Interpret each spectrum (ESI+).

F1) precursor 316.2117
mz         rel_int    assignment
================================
62.0607    67         C2H8NO+
81.0704    80         C6H9+
84.0813    37
102.0917   1000       C5H12NO+
115.0392   46         C5H7O3+
123.1170   230        C9H15+
128.1069   42         C7H14NO+
316.2117   165        C16H30NO5+ precursor
ID: Ion C16H30NO5+, likely [M+H]+ of C16H29NO5; structure open. Class: Fatty Acyls. Eluted at 2.7 min.
Possible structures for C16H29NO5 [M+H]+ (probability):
  COC(=O)CCC(=O)OCCN1C(C)(C)CC(O)CC1(C)C, p=0.11
  CC1(C)CC(OC(=O)CCCC(=O)O)CC(C)(C)N1CCO (in silico), p=0.03
  COC(=O)CCC(=O)OC1CC(C)(C)N(CCO)C(C)(C)C1 (in silico), p=0.03
  something else, p=0.83

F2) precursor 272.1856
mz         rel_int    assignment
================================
58.0658    1000       C3H8N+
81.0701    88         C6H9+
84.0813    93         C5H10N+
115.0390   59         C5H7O3+
123.1167   221        C9H15+
140.1435   64         C9H18N+
206.1119   48
224.1950   59
272.1845   367        C14H26NO4+ precursor
ID: Ion C14H26NO4+, likely [M+H]+ of C14H25NO4; structure open. Eluted at 3.0 min.
Possible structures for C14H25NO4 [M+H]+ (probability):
  COC(=O)CCC(=O)OC1CC(C)(C)NC(C)(C)C1, p=0.25
  CC1(C)CC(OC(=O)CCCC(=O)O)CC(C)(C)N1, p=0.23
  CC(CC(=O)OC1CC(C)(C)NC(C)(C)C1)C(=O)O, p=0.04
  something else, p=0.48

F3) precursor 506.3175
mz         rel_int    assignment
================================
52.0549    23
57.0342    58         C3H5O+
63.8974    29
72.0814    37
74.0971    35
87.0447    61         C4H7O2+
89.0602    1000       C4H9O2+
101.0599   154        C5H9O2+
133.0861   732        C6H13O3+
145.0862   95         C7H13O3+
177.1125   148        C8H17O4+
189.1129   40         C9H17O4+
208.8075   26
213.7854   27
ID: Ion C21H48NO12+, likely [M+NH4]+ of C21H44O12; structure open. Eluted at 4.4 min.
Possible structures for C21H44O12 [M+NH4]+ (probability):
  OCCOCCOCCOCCOCCOCC(O)COCCOCCOCCOCCO (in silico), p=0.06
  OCCOCCOCCOCCOCCOCCOCC(O)COCCOCCOCCO (in silico), p=0.06
  something else, p=0.88

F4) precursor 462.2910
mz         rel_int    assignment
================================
57.0341    106        C3H5O+
87.0445    55         C4H7O2+
89.0602    1000       C4H9O2+
101.0602   156        C5H9O2+
133.0860   564        C6H13O3+
145.0860   159        C7H13O3+
177.1118   70         C8H17O4+
214.9640   35
230.8095   32
303.3129   49
361.1903   36
ID: Ion C19H44NO11+, likely [M+NH4]+ of C19H40O11; structure open. Eluted at 4.1 min.
Possible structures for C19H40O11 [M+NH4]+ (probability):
  OCCOCCOCCOCCOCC(O)COCCOCCOCCOCCO (in silico), p=0.06
  OCCOCCOCCOCCOCCOCC(O)COCCOCCOCCO (in silico), p=0.05
  something else, p=0.89

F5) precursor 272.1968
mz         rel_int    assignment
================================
72.0450    86         C3H6NO+
72.0813    302        C4H10N+
114.0916   1000       C6H12NO+
126.1276   94         C8H16N+
131.1180   72         C6H15N2O+
171.1488   50         C9H19N2O+
185.1645   292        C10H21N2O+
212.1761   139        C11H22N3O+
213.1596   291        C11H21N2O2+
224.2048   61
230.1866   213        C11H24N3O2+
244.2021   637        C12H26N3O2+
254.1855   76
272.1990   129        C13H26N3O3+ precursor
ID: Ion C13H26N3O3+, likely [M+H]+ of C13H25N3O3; structure open. Class: Carboxylic acids and derivatives. Eluted at 2.9 min.
Possible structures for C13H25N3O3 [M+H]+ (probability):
  CC(=O)NCCCCN(C=O)CCCCNC(C)=O (in silico), p=0.14
  CC(=O)NCCCCN(CCCCNC=O)C(C)=O (in silico), p=0.04
  something else, p=0.82

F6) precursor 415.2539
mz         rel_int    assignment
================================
86.0969    33
87.0447    56         C4H7O2+
89.0602    1000       C4H9O2+ (*CCOCCO)
91.0572    29
98.9586    22
133.0860   352        C6H13O3+ (*CCOCCOCCO)
177.1113   40
217.8045   102
303.3126   29
303.3482   25
ID: C18H38O10, seen as [M+H]+; assigned to Nonaethylene glycol, OCCOCCOCCOCCOCCOCCOCCOCCOCCO. Eluted at 4.4 min.
Possible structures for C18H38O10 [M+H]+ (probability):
  Nonaethylene glycol, OCCOCCOCCOCCOCCOCCOCCOCCOCCO, p=0.90
  something else, p=0.10

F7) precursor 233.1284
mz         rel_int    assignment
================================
70.0658    513        C4H8N+
85.0765    32         C4H9N2+
86.0844    70
87.0922    119        C4H11N2+
91.0547    639        C7H7+
136.0758   125        C8H10NO+
205.1336   74         C12H17N2O+
215.1180   165        C13H15N2O+
233.1284   1000       C13H17N2O2+ precursor
ID: Ion C13H17N2O2+, likely [M+H]+ of C13H16N2O2; structure open. Eluted at 4.3 min.
Possible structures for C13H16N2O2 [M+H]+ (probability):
  N-(2-oxopiperidin-3-yl)-2-phenylacetamide, O=C(Cc1ccccc1)NC1CCCNC1=O, p=0.14
  something else, p=0.86

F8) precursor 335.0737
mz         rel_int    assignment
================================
81.0340    109        C5H5O+
98.9846    1000       H4O4P+
109.0289   198        C6H5O2+
127.0388   48         C6H7O3+
163.0598   43         C6H11O5+
173.0212   135        C3H10O6P+
261.0366   130
277.0898   145
ID: Ion C9H20O11P+, likely [M+H]+ of C9H19O11P; structure open. Eluted at 1.0 min.
Possible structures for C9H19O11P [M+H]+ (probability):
  Glycerylphosphoinositol, O=P(O)(OCC(O)CO)OC1C(O)C(O)C(O)C(O)C1O, p=0.39
  O=P(O)(OCC(O)CO)OC1OC(CO)C(O)C(O)C1O, p=0.04
  O=P(O)(OC(CO)CO)OC1C(O)C(O)C(O)C(O)C1O (in silico), p=0.03
  something else, p=0.54

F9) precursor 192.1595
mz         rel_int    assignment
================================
55.0549    34
58.0657    23
59.0499    135        C3H7O+
69.0704    29
70.0657    31
81.0703    51         C6H9+
96.0810    26         C6H10N+
98.0969    462        C6H12N+
114.0916   60         C6H12NO+
116.1074   167        C6H14NO+
133.0645   31
134.1176   23
138.1276   27         C9H16N+
156.1385   294        C9H18NO+
174.1489   1000       C9H20NO2+
192.1595   921        C9H22NO3+ precursor
ID: [M+H]+ of Triisopropanolamine (C9H21NO3); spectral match. CC(O)CN(CC(C)O)CC(C)O. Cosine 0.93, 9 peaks. Eluted at 0.9 min.

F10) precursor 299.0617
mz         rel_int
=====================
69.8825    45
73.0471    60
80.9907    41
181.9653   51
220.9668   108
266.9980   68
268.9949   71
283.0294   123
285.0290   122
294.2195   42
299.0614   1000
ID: Unassigned. Eluted at 2.5 min.

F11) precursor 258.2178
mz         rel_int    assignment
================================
72.0450    71         C3H6NO+
72.0814    220        C4H10N+
84.0813    20
86.0606    91         C4H8NO+
112.0508   40         C4H6N3O+
114.0916   486        C6H12NO+
126.0914   18
126.1279   52         C8H16N+
128.1071   505        C7H14NO+
131.1179   26         C6H15N2O+
145.1335   36         C7H17N2O+
157.1331   21         C8H17N2O+
181.1446   36
182.1289   25
185.1649   108        C10H21N2O+
198.1591   30
199.1800   73
258.2176   1000       C13H28N3O2+ precursor
ID: Ion C13H28N3O2+, likely [M+H]+ of C13H27N3O2; structure open. Eluted at 1.0 min.
Possible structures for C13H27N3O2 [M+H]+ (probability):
  CCC(=O)NCCCCNCCCCNC(C)=O (in silico), p=0.17
  something else, p=0.83

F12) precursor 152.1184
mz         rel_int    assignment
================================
56.0502    59         C3H6N+
58.0658    42         C3H8N+
70.0658    59         C4H8N+
82.0656    67         C5H8N+
83.0609    94         C4H7N2+
84.0812    30         C5H10N+
94.0657    31         C6H8N+
95.0608    36         C5H7N2+
97.0765    102        C5H9N2+
108.0811   39         C7H10N+
109.0764   68         C6H9N2+
110.0714   38         C5H8N3+
111.0920   84         C6H11N2+
124.0871   40         C6H10N3+
125.0714   38
125.1075   181        C7H13N2+
135.0917   102        C8H11N2+
152.1181   1000       C8H14N3+ precursor
ID: Ion formula C8H14N3+; adduct and structure open. Eluted at 0.3 min.

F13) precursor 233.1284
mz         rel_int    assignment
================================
70.0658    546        C4H8N+
87.0921    220        C4H11N2+
91.0547    264        C7H7+
136.0758   214        C8H10NO+
184.8714   36
194.9424   89
205.1335   1000       C12H17N2O+
233.1290   359        C13H17N2O2+ precursor
ID: Ion C13H17N2O2+, likely [M+H]+ of C13H16N2O2; structure open. Eluted at 2.7 min.
Possible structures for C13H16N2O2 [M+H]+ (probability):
  N-(2-oxopiperidin-3-yl)-2-phenylacetamide, O=C(Cc1ccccc1)NC1CCCNC1=O, p=0.11
  something else, p=0.89

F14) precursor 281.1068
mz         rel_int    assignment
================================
73.0474    70
81.0453    79         C4H5N2+
91.0578    85         C4H11S+
122.0715   297        C6H8N3+
123.0793   1000       C6H9N3+•
134.0964   31
165.0772   90         C7H9N4O+
225.0424   23
265.0192   24
266.9988   146
281.1065   752        C12H17N4O2S+ precursor
ID: Tentative composition C12H17N4O2S+. Eluted at 1.3 min.
Possible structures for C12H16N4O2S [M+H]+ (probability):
  Cc1ncc(Cn2c(C)c(CCO)sc2=O)c(N)n1, p=0.44
  something else, p=0.56

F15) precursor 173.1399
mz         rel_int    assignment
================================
72.0450    97
72.0814    109
113.1077   323        C6H13N2+
114.0917   1000       C6H12NO+
115.0869   121        C5H11N2O+
128.9509   21
131.1181   65         C6H15N2O+
156.1132   395        C7H14N3O+
173.1398   477        C7H17N4O+ precursor
ID: [M+H]+ of C7H16N4O. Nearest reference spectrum Acetylagmatine, CC(=O)NCCCCN=C(N)N; the fit is partial, so an isomer is as likely. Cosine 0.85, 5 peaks. Eluted at 1.0 min.

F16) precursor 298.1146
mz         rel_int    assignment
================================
152.0567   1000       C5H6N5O+
166.0724   228        C6H8N5O+
284.0297   41
ID: Ion formula C11H16N5O5+; adduct and structure open. Eluted at 1.4 min.

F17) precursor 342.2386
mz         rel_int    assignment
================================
70.0657    1000       C4H8N+
85.9483    44
86.0969    289        C5H12N+
183.1484   98
211.1434   90
229.1544   737        C11H21N2O3+
ID: Putatively diprotin A (C17H31N3O4, [M+H]+): CCC(C)C(N)C(=O)N1CCCC1C(=O)NC(C(=O)O)C(C)CC Isomers are not excluded. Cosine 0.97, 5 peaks. Eluted at 4.3 min.

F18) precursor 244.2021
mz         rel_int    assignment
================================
72.0450    121        C3H6NO+
72.0814    186        C4H10N+
114.0916   1000       C6H12NO+
126.1279   46         C8H16N+
131.1181   59         C6H15N2O+
185.1649   165        C10H21N2O+
244.2019   981        C12H26N3O2+ precursor
ID: Ion formula C12H26N3O2+; adduct and structure open. Eluted at 0.9 min.

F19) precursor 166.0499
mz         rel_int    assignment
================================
65.0393    34
67.0548    558        C5H7+
74.0603    21
80.9452    22
95.0496    269        C6H7O+
110.0602   46         C6H8NO+
116.9665   61
118.0865   114
120.0440   24
120.0812   23
132.9612   39
138.0550   1000       C7H8NO2+
139.9821   62
142.9663   31
166.0493   38         C8H8NO3+ precursor
ID: Ion formula C8H8NO3+; adduct and structure open. Eluted at 3.4 min.

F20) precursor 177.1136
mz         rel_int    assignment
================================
56.0501    31         C3H6N+
82.0656    25         C5H8N+
83.0609    36         C4H7N2+
95.0608    57         C5H7N2+
97.0764    63         C5H9N2+
107.0606   30         C6H7N2+
109.0765   85         C6H9N2+
121.0763   34         C7H9N2+
122.0714   50         C6H8N3+
123.0792   60         C6H9N3+•
123.0915   40         C7H11N2+
133.0762   41         C8H9N2+
136.0869   103        C7H10N3+
137.0947   51         C7H11N3+•
148.0869   27         C8H10N3+
150.1024   318        C8H12N3+
160.0868   57         C9H10N3+
177.1134   1000       C9H13N4+ precursor
ID: Ion formula C9H13N4+; adduct and structure open. Eluted at 0.3 min.

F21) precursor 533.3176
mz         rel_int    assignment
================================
57.0343    43         C3H5O+
57.0706    45         C4H9+
63.9015    31
74.0972    219
75.1005    48
87.0448    87         C4H7O2+
89.0602    1000       C4H9O2+
89.8935    33
101.0605   106        C5H9O2+
102.9835   36
133.0860   383        C6H13O3+
142.8739   35
145.0854   39
161.9503   35
177.1130   73         C8H17O4+
303.3228   59
ID: Ion C23H49O13+, likely [M+H]+ of C23H48O13; structure open. Eluted at 4.6 min.

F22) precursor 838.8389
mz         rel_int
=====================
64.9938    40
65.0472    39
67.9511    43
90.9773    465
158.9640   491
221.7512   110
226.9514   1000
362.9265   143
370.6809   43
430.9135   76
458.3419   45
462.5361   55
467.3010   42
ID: Unassigned. Eluted at 0.9 min.

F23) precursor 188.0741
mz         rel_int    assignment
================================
72.9378    23
91.0576    21
99.0266    37
107.0726   22
113.9638   20
139.0450   34
140.0530   130        C7H10NS+
149.0448   189
152.0526   42         C8H10NS+
164.9839   30
166.9456   23
167.0554   770
170.0633   1000       C8H12NOS+
188.0737   61         C8H14NO2S+ precursor
ID: Ion C8H14NO2S+, likely [M+H]+ of C8H13NO2S; structure open. Eluted at 1.8 min.

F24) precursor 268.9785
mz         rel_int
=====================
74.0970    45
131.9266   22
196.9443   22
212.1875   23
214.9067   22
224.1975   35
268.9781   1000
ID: Not annotated. Eluted at 1.5 min.

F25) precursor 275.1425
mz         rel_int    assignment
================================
75.0269    1000       C3H7S+
85.0652    49         C5H9O+
98.0603    50         C5H8NO+
113.0599   31
124.0760   56         C7H10NO+
125.0711   688        C6H9N2O+
128.8266   29
130.0862   57         C6H12NO2+
141.0661   60         C6H9N2O2+
142.0866   260        C7H12NO2+
143.8730   26
146.0638   101        C6H12NOS+
173.0746   156        C7H13N2OS+
173.1907   30
184.0971   215        C9H14NO3+
217.0006   208
244.7235   28
275.1420   855        C12H23N2O3S+ precursor
ID: Ion formula C12H23N2O3S+; adduct and structure open. Eluted at 3.9 min.

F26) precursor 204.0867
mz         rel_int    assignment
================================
61.0291    77         C2H5O2+
72.0447    29
81.0339    46         C5H5O+
84.0449    737        C4H6NO+
96.0444    78         C5H6NO+
98.0603    116        C5H8NO+
99.0450    31         C5H7O2+
109.0286   38         C6H5O2+
120.1547   32
126.0551   941        C6H8NO2+
138.0550   1000       C7H8NO2+
144.0657   270        C6H10NO3+
159.0549   47
168.0654   92         C8H10NO3+
173.0065   32
186.0768   42         C8H12NO4+
204.0865   77         C8H14NO5+ precursor
ID: Neutral formula C8H15NO6 ([M+H-H2O]+); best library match N-acetylglucosamine, SMILES CC(O)=NC1C(O)OC(CO)C(O)C1O. Isomers are not excluded. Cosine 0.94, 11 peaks. Eluted at 3.6 min.

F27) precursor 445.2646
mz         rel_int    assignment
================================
57.0342    107        C3H5O+
70.0655    51
73.0472    55
74.0970    81
75.1002    36
87.0449    74         C4H7O2+
89.0601    1000       C4H9O2+
91.0577    152
101.0605   165        C5H9O2+
120.0810   69
131.1161   42
131.1560   42
133.0859   484        C6H13O3+
145.0855   92         C7H13O3+
167.0556   39
169.8310   41
225.0434   35
359.0302   84
ID: Ion formula C19H41O11+; adduct and structure open. This ion alone may not settle the call. Eluted at 4.1 min.

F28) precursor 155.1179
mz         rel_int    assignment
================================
56.0501    171        C3H6N+
58.0658    189        C3H8N+
70.0657    183        C4H8N+
72.0813    246        C4H10N+
82.0657    98         C5H8N+
83.0608    109        C4H7N2+
84.0812    118        C5H10N+
86.0969    142        C5H12N+
96.0812    146        C6H10N+
97.0764    110        C5H9N2+
99.0921    100        C5H11N2+
110.0966   137        C7H12N+
111.0920   112        C6H11N2+
113.1075   369        C6H13N2+
128.1072   158        C7H14NO+
137.1072   213        C8H13N2+
149.9716   112
155.1174   1000       C8H15N2O+ precursor
ID: Ion formula C8H15N2O+; adduct and structure open. Eluted at 0.3 min.

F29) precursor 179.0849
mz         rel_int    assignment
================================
59.0498    227        C3H7O+
86.0606    1000       C4H8NO+
90.0377    191        C3H8NS+
98.0599    53         C5H8NO+
108.0480   387        C3H10NOS+
111.0973   36
115.0868   697        C5H11N2O+
119.0853   72
133.0647   38
133.1015   57
134.0354   63
151.0614   174
156.0267   75
161.0738   47         C6H13N2OS+
161.0956   162
164.9156   34
179.0853   128        C6H15N2O2S+ precursor
ID: Ion C6H15N2O2S+, likely [M+H]+ of C6H14N2O2S; structure open. Eluted at 1.4 min.
Possible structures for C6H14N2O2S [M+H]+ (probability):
  3-amino-N-(2-methylsulfinylethyl)propanamide, C[S+]([O-])CCNC(=O)CCN (in silico), p=0.19
  something else, p=0.81

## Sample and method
Sample origin: Oscillatoria acuminata PCC 6304
MS platform: Q Exactive HF
Setting: shaking flask culture
Extract: solid phase extraction
Material: culture supernatant
Title: Non-targeted metabolomics with extracts of 20 cyanobacterial strains - contribution to microbeMASST
